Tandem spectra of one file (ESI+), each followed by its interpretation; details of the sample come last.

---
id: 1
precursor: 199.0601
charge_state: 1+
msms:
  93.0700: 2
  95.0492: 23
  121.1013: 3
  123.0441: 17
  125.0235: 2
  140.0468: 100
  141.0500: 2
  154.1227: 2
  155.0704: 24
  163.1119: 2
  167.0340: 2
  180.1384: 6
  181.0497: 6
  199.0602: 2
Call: C9H10O5, seen as [M+H]+. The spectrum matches Syringic acid, COc1cc(C(=O)O)cc(OC)c1O (MSI level 2). Compound class: Benzenoids > Benzene and substituted derivatives. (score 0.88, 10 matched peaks). Retention 172 s.
Peak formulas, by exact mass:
95.0492 = C6H7O+
123.0441 = C7H7O2+ loss of C2H4O3
125.0235 = C6H5O3+ loss of C3H6O2
140.0468 = C7H8O3+•
155.0704 = C8H11O3+ loss of CO2
167.0340 = C8H7O4+ loss of CH4O
181.0497 = C9H9O4+ loss of H2O
199.0602 = precursor

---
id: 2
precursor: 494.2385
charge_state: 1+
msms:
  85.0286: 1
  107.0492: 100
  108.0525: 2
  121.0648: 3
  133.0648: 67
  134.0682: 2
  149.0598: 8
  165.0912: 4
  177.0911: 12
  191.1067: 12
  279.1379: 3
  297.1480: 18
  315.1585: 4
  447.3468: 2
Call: [M+NH4]+, C25H32O9, O=C(CCc1ccc(O)cc1)CC(CCc1ccc(O)cc1)OC1OC(CO)C(O)C(O)C1O, 1,7-bis(4-hydroxyphenyl)-5-[(2R,3R,4S,5S,6R)-3,4,5-trihydroxy-6-(hydroxymethyl)oxan-2-yl]oxyheptan-3-one [level 2] Stereochemistry is not determined. (Diarylheptanoids). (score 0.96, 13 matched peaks). Retention 172 s.
Peak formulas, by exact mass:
85.0286 = C4H5O2+
107.0492 = C7H7O+
121.0648 = C8H9O+
133.0648 = C9H9O+
149.0598 = C9H9O2+
165.0912 = C10H13O2+
177.0911 = C11H13O2+
191.1067 = C12H15O2+
297.1480 = C19H21O3+
315.1585 = C19H23O4+

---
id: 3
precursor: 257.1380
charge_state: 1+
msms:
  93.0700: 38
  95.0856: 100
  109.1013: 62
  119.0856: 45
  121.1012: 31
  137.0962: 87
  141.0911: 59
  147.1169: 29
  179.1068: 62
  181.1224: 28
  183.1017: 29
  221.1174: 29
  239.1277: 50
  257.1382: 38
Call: C13H21O5+; most likely C13H20O5 as [M+H]+. No structure assigned. Confidence 0.85. Retention 173 s.
Peak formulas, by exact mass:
93.0700 = C7H9+
95.0856 = C7H11+
109.1013 = C8H13+
119.0856 = C9H11+
137.0962 = C9H13O+
141.0911 = C8H13O2+
147.1169 = C11H15+
179.1068 = C11H15O2+ loss of C2H6O3
181.1224 = C11H17O2+ loss of C2H4O3
183.1017 = C10H15O3+ loss of C3H6O2
221.1174 = C13H17O3+ loss of 2 H2O
239.1277 = C13H19O4+ loss of H2O
257.1382 = precursor

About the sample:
Species: Homo sapiens
MS platform: Q Exactive
Study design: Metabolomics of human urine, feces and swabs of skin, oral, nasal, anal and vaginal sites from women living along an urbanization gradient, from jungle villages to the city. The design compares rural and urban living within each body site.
Material: oral cavity
Clinical group: healthy
Method: C18 positive ESI, Q Exactive
Extract: ethanol-water (9:1)
Study: Amerindians UrbanizationGradient
